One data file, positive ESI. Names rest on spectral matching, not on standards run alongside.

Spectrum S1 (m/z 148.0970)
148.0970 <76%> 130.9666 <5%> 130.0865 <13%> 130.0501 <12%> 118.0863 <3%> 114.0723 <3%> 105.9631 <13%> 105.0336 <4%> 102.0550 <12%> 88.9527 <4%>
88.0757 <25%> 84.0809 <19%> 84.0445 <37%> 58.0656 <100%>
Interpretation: The ion is C6H14NO3+. Confidence 1.00. Elutes at 14 s.
Peak formulas, by exact mass: 58.0656 C3H8N+; 84.0445 C4H6NO+; 84.0809 C5H10N+; 88.0757 C4H10NO+; 102.0550 C4H8NO2+; 130.0865 C6H12NO2+; 148.0970 C6H14NO3+ precursor

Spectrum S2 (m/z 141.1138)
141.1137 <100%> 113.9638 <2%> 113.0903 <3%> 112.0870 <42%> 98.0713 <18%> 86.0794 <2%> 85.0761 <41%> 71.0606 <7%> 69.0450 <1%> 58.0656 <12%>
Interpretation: Methenamine, C6H12N4, [M+H]+, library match (level 2). SMILES C1N2CN3CN1CN(C2)C3. Elutes at 15 s.
Peak formulas, by exact mass: 58.0656 C3H8N+; 71.0606 C3H7N2+; 85.0761 C4H9N2+; 98.0713 C4H8N3+; 112.0870 C5H10N3+; 141.1137 C6H13N4+ precursor

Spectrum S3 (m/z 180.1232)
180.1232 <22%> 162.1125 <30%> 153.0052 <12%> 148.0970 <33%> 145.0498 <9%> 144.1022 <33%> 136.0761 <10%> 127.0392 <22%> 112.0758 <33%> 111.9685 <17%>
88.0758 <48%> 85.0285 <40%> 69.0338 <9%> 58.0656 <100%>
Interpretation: Likely formula C7H17NO4 ([M+H]+, ion C7H18NO4+). Confidence 0.83. Elutes at 15 s.
Peak formulas, by exact mass: 58.0656 C3H8N+; 69.0338 C4H5O+; 85.0285 C4H5O2+; 88.0758 C4H10NO+; 112.0758 C6H10NO+; 144.1022 C7H14NO2+; 148.0970 C6H14NO3+; 162.1125 C7H16NO3+; 180.1232 C7H18NO4+ precursor

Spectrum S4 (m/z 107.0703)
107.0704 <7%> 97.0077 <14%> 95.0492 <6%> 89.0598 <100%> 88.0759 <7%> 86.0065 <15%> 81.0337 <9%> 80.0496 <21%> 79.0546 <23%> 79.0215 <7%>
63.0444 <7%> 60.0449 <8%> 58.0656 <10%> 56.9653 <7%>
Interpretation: Likely formula C4H10O3 ([M+H]+, ion C4H11O3+). Confidence 0.98. Elutes at 18 s.
Peak formulas, by exact mass: 63.0444 C2H7O2+; 89.0598 C4H9O2+; 107.0704 C4H11O3+ precursor
Structure candidates for C4H10O3 [M+H]+, most likely first: Diethylene glycol, OCCOCCO (0.30); something else (0.70)

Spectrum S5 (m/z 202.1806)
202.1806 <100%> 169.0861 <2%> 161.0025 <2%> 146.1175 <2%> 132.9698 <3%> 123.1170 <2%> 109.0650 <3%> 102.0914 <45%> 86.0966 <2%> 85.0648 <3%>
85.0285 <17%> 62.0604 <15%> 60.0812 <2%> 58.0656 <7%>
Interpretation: Tentative: 4-Hydroxy-1-(2-hydroxyethyl)-2,2,6,6-tetramethylpiperidine (C11H23NO2, [M+H]+), CC1(C)CC(O)CC(C)(C)N1CCO, or a close isomer. Elutes at 18 s.
Peak formulas, by exact mass: 58.0656 C3H8N+; 62.0604 C2H8NO+; 85.0648 C5H9O+; 102.0914 C5H12NO+; 123.1170 C9H15+; 146.1175 C7H16NO2+; 202.1806 C11H24NO2+ precursor

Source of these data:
Sample: blank injection
